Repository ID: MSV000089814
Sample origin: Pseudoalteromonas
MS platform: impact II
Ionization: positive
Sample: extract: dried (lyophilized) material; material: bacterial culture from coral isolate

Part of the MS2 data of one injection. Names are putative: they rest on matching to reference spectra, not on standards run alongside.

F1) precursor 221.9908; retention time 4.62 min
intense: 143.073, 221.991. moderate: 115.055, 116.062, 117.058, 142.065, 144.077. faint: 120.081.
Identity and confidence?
Ion C10H9BrN+, likely [M+H]+ of C10H8BrN; structure open.
Annotated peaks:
- 115.055: C9H7+ loss of CH2BrN
- 142.065: C10H8N+ loss of HBr
- 143.073: C10H9N+•
- 221.991: C10H9BrN+ (precursor)

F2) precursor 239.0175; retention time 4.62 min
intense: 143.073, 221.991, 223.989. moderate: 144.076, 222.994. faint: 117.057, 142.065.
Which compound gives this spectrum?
Ion C10H12BrN2+, likely [M+H]+ of C10H11BrN2; structure open. Likely class: Indoles and derivatives.
Annotated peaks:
- 143.073: C10H9N+•
- 221.991: C10H9BrN+ loss of NH3

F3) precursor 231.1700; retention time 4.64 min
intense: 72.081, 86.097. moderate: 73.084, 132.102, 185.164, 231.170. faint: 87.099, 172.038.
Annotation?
ValylIsoleucine, C11H22N2O3, [M+H]+, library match (level 2). SMILES CCC(C)C(NC(=O)C(N)C(C)C)C(=O)O Could also be Leucylvaline (CC(C)CC(N)C(=O)NC(C(=O)O)C(C)C). Compound class: Organic acids and derivatives / Carboxylic acids and derivatives.
Annotated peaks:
- 72.081: C4H10N+ loss of C7H13NO3
- 86.097: C5H12N+ loss of C6H11NO3
- 132.102: C6H14NO2+ loss of C5H9NO
- 185.164: C10H21N2O+ loss of CH2O2
- 231.170: C11H23N2O3+ (precursor)

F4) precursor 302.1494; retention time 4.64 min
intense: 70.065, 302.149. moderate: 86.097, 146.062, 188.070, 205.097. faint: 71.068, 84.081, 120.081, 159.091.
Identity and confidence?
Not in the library, but it fragments like Val-trp (CC(C)C(N)C(=O)NC(Cc1c[nH]c2ccccc12)C(=O)O) offset by -2.0157 = -H2. Likely C16H19N3O3, observed as [M+H]+. Probably two fewer hydrogens (one more ring or double bond); the site is not known. The formula is firmer than the structure.
Annotated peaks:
- 70.065: C4H8N+
- 84.081: C5H10N+
- 86.097: C5H12N+
- 120.081: C8H10N+ loss of C8H10N2O3
- 159.091: C10H11N2+ loss of C6H9NO3
- 188.070: C11H10NO2+ loss of C5H10N2O
- 205.097: C11H13N2O2+ loss of C5H7NO
- 302.149: C16H20N3O3+ (precursor)

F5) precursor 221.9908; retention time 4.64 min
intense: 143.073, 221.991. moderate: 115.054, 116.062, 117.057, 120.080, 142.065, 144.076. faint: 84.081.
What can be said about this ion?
Ion C10H9BrN+, likely [M+H]+ of C10H8BrN; structure open.
Annotated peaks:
- 115.054: C9H7+ loss of CH2BrN
- 117.057: C8H7N+•
- 142.065: C10H8N+ loss of HBr
- 143.073: C10H9N+•
- 221.991: C10H9BrN+ (precursor)

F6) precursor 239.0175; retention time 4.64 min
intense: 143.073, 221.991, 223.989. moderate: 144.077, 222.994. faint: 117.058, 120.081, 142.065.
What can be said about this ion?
Ion C10H12BrN2+, likely [M+H]+ of C10H11BrN2; structure open. Likely class: Indoles and derivatives.
Annotated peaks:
- 143.073: C10H9N+•
- 221.991: C10H9BrN+ loss of NH3

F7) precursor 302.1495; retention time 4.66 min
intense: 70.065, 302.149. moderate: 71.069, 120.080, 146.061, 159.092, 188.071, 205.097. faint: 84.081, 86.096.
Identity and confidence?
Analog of Val-trp (CC(C)C(N)C(=O)NC(Cc1c[nH]c2ccccc12)C(=O)O); mass difference -2.0157, -H2. So [M+H]+ of C16H19N3O3. Suggests two fewer hydrogens (one more ring or double bond). The scaffold is a hypothesis.
Annotated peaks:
- 70.065: C4H8N+
- 84.081: C5H10N+
- 86.096: C5H12N+
- 146.061: C9H8NO+ loss of C7H12N2O2
- 159.092: C10H11N2+ loss of C6H9NO3
- 188.071: C11H10NO2+ loss of C5H10N2O
- 205.097: C11H13N2O2+ loss of C5H7NO
- 302.149: C16H20N3O3+ (precursor)

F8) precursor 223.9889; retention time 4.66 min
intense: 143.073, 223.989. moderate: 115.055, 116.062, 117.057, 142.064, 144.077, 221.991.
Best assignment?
Not annotated.

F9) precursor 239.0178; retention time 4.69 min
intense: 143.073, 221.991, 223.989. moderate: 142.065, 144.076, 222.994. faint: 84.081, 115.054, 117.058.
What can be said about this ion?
Ion C10H12BrN2+, likely [M+H]+ of C10H11BrN2; structure open. Likely class: Indoles and derivatives.
Annotated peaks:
- 143.073: C10H9N+•
- 221.991: C10H9BrN+ loss of NH3

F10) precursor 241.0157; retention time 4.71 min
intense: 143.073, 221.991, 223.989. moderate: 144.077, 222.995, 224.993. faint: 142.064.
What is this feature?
Unassigned.

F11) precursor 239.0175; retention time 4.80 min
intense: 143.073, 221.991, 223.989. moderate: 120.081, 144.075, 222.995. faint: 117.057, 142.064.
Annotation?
Ion C10H12BrN2+, likely [M+H]+ of C10H11BrN2; structure open. Likely class: Indoles and derivatives.
Annotated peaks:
- 120.081: C8H10N+ loss of C2H2BrN
- 143.073: C10H9N+•
- 221.991: C10H9BrN+ loss of NH3

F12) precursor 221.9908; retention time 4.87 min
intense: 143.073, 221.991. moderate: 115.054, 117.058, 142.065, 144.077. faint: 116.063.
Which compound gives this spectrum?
Ion C10H9BrN+, likely [M+H]+ of C10H8BrN; structure open.
Annotated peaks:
- 115.054: C9H7+ loss of CH2BrN
- 142.065: C10H8N+ loss of HBr
- 143.073: C10H9N+•
- 221.991: C10H9BrN+ (precursor)

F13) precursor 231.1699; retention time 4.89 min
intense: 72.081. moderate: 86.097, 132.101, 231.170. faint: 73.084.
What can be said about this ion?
Ion C11H23N2O3+, likely [M+H]+ of C11H22N2O3; structure open. Likely class: Carboxylic acids and derivatives.
Annotated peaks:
- 72.081: C4H10N+ loss of C7H13NO3
- 86.097: C5H12N+ loss of C6H11NO3
- 132.101: C6H14NO2+ loss of C5H9NO
- 231.170: C11H23N2O3+ (precursor)
Chance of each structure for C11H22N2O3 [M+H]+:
- 0.08 Valylleucine, CC(C)CC(NC(=O)C(N)C(C)C)C(=O)O
- 0.05 ValylIsoleucine, CCC(C)C(NC(=O)C(N)C(C)C)C(=O)O
- 0.87 none of these

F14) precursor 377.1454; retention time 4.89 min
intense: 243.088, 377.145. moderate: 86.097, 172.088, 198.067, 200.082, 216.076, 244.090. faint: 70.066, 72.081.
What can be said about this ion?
[M+H]+ of C17H20N4O6: Riboflavin, Cc1cc2nc3c(=O)[nH]c(=O)nc-3n(CC(O)C(O)C(O)CO)c2cc1C. Likely class: Pteridines and derivatives.
Annotated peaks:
- 70.066: C4H8N+
- 72.081: C4H10N+
- 86.097: C5H12N+
- 172.088: C10H10N3+
- 198.067: C11H8N3O+ loss of C6H13NO5
- 200.082: C11H10N3O+ loss of C6H11NO5
- 216.076: C11H10N3O2+ loss of C6H11NO4
- 243.088: C12H11N4O2+ (*n1c2nc(=O)[nH]c(=O)c-2nc2cc(C)c(C)cc21)
- 377.145: C17H21N4O6+ (precursor)
Chance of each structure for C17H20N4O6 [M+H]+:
- 0.94 Riboflavin, Cc1cc2nc3c(=O)[nH]c(=O)nc-3n(CC(O)C(O)C(O)CO)c2cc1C
- 0.06 none of these

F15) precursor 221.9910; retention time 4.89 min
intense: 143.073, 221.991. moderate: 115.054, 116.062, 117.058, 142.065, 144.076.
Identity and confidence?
Ion C10H9BrN+, likely [M+H]+ of C10H8BrN; structure open.
Annotated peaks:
- 115.054: C9H7+ loss of CH2BrN
- 117.058: C8H7N+•
- 142.065: C10H8N+ loss of HBr
- 143.073: C10H9N+•
- 221.991: C10H9BrN+ (precursor)

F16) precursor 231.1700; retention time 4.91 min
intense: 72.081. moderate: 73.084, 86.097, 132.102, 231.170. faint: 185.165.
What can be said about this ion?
Ion C11H23N2O3+, likely [M+H]+ of C11H22N2O3; structure open. Likely class: Carboxylic acids and derivatives.
Annotated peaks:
- 72.081: C4H10N+ loss of C7H13NO3
- 86.097: C5H12N+ loss of C6H11NO3
- 132.102: C6H14NO2+ loss of C5H9NO
- 231.170: C11H23N2O3+ (precursor)
Chance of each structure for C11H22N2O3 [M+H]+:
- 0.11 Valylleucine, CC(C)CC(NC(=O)C(N)C(C)C)C(=O)O
- 0.07 ValylIsoleucine, CCC(C)C(NC(=O)C(N)C(C)C)C(=O)O
- 0.82 none of these

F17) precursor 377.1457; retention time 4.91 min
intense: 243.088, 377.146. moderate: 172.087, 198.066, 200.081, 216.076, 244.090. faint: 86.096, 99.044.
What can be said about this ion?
C17H20N4O6, seen as [M+H]+. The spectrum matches Riboflavin, Cc1cc2nc3c(=O)[nH]c(=O)nc-3n(CC(O)C(O)C(O)CO)c2cc1C (MSI level 2). Stereochemistry is not determined. Compound class: Organoheterocyclic compounds / Pteridines and derivatives.
Annotated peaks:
- 99.044: C5H7O2+
- 172.087: C10H10N3+
- 198.066: C11H8N3O+ loss of C6H13NO5
- 200.081: C11H10N3O+ loss of C6H11NO5
- 243.088: C12H11N4O2+ (*n1c2nc(=O)[nH]c(=O)c-2nc2cc(C)c(C)cc21)
- 377.146: C17H21N4O6+ (precursor)

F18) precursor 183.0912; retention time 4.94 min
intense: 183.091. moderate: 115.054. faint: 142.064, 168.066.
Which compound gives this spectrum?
[M+H]+ of C12H10N2: Harman, Cc1nccc2c1[nH]c1ccccc12. Likely class: Harmala alkaloids.
Annotated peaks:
- 115.054: C9H7+ loss of C3H4N2
- 142.064: C10H8N+ loss of C2H3N
- 183.091: C12H11N2+ (precursor)
Chance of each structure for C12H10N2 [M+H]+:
- 0.92 Harman, Cc1nccc2c1[nH]c1ccccc12
- 0.08 none of these

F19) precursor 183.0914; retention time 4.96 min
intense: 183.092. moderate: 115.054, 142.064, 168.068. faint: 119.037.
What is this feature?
[M+H]+ of C12H10N2: Harman, Cc1nccc2c1[nH]c1ccccc12. Likely class: Harmala alkaloids.
Annotated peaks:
- 115.054: C9H7+ loss of C3H4N2
- 142.064: C10H8N+ loss of C2H3N
- 168.068: C11H8N2+•
- 183.092: C12H11N2+ (precursor)
Chance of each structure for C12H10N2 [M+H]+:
- 0.91 Harman, Cc1nccc2c1[nH]c1ccccc12
- 0.09 none of these

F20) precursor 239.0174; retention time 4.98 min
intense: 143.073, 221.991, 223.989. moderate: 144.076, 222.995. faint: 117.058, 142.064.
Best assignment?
Ion C10H12BrN2+, likely [M+H]+ of C10H11BrN2; structure open. Likely class: Indoles and derivatives.
Annotated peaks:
- 143.073: C10H9N+•
- 221.991: C10H9BrN+ loss of NH3
